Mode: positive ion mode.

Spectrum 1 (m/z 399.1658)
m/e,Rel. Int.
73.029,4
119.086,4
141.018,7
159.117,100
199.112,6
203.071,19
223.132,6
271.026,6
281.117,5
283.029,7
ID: Likely formula C19H26O9 ([M+H]+, ion C19H27O9+). CE 30.
Fragment ions: 141.018 = C6H5O4+; 159.117 = C12H15+; 199.112 = C14H15O+; 203.071 = C12H11O3+; 281.117 = C18H17O3+

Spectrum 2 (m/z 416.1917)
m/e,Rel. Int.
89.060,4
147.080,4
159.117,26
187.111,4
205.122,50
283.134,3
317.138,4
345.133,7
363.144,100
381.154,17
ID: Likely formula C19H26O9 ([M+NH4]+, ion C19H30NO9+). CE 15.
Fragment ions: 159.117 = C12H15+; 187.111 = C13H15O+; 205.122 = C13H17O2+; 345.133 = C19H21O6+ (H9NO3 lost); 363.144 = C19H23O7+ (2 H2O + NH3 lost); 381.154 = C19H25O8+ (H2O + NH3 lost)

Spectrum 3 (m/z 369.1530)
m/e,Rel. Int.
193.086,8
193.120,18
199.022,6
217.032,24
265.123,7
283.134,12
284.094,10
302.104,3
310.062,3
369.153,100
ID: Likely formula C16H26O8 ([M+Na]+, ion C16H26NaO8+). CE 20.
Fragment ions: 193.086 = C11H13O3+; 193.120 = C10H18NaO2+; 199.022 = C6H8NaO6+; 217.032 = C6H10NaO7+; 369.153 = precursor

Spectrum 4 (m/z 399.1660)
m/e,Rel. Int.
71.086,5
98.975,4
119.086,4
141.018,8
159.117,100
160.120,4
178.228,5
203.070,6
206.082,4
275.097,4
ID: Likely formula C19H26O9 ([M+H]+, ion C19H27O9+). CE 40.
Fragment ions: 71.086 = C5H11+; 141.018 = C6H5O4+; 159.117 = C12H15+; 203.070 = C12H11O3+

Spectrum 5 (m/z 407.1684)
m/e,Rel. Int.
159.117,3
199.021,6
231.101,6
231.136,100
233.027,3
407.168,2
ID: Likely formula C19H28O8 ([M+Na]+, ion C19H28NaO8+). CE 30.
Fragment ions: 199.021 = C6H8NaO6+; 231.136 = C13H20NaO2+; 407.168 = precursor

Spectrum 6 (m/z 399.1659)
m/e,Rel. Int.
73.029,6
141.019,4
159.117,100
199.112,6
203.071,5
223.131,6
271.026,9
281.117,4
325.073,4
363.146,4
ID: Likely formula C19H26O9 ([M+H]+, ion C19H27O9+). CE 30.
Fragment ions: 73.029 = C3H5O2+; 159.117 = C12H15+; 199.112 = C14H15O+; 203.071 = C12H11O3+; 281.117 = C18H17O3+

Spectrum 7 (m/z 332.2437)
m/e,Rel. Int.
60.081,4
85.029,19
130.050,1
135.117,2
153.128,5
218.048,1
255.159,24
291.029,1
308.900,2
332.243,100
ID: CAR 10:0;O, C17H33NO5, [M+H]+; acylcarnitine by its class-specific fragments. CE 25.
Fragment ions: 60.081 = C3H10N+; 85.029 = C4H5O2+; 135.117 = C10H15+; 153.128 = C10H17O+; 255.159 = C14H23O4+ (C3H11NO lost); 332.243 = precursor

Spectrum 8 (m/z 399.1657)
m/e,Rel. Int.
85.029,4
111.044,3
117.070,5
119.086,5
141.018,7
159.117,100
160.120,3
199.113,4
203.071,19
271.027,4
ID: Likely formula C19H26O9 ([M+H]+, ion C19H27O9+). CE 40.
Fragment ions: 117.070 = C9H9+; 119.086 = C9H11+; 141.018 = C6H5O4+; 159.117 = C12H15+; 199.113 = C14H15O+; 203.071 = C12H11O3+

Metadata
Organism listed for the study: Homo sapiens
Title: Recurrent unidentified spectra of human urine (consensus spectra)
